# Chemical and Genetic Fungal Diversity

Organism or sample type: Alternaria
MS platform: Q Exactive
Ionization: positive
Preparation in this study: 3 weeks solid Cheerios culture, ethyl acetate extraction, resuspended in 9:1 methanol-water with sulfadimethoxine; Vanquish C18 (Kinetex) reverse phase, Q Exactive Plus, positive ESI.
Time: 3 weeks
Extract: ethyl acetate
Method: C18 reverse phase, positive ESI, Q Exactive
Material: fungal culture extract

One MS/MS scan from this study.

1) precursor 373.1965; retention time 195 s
84.0807/69 (C5H10N+) | 144.1018/97 (C7H14NO2+) | 168.1017/100 (C9H14NO2+) | 228.1228/999 (C11H18NO4+ (loss of C6H11NO3)) | 229.1261/75
313.1753/214 (C15H25N2O5+ (loss of C2H4O2)) | 373.1964/349 (precursor)
Result: Ion formula probably C17H29N2O7+.
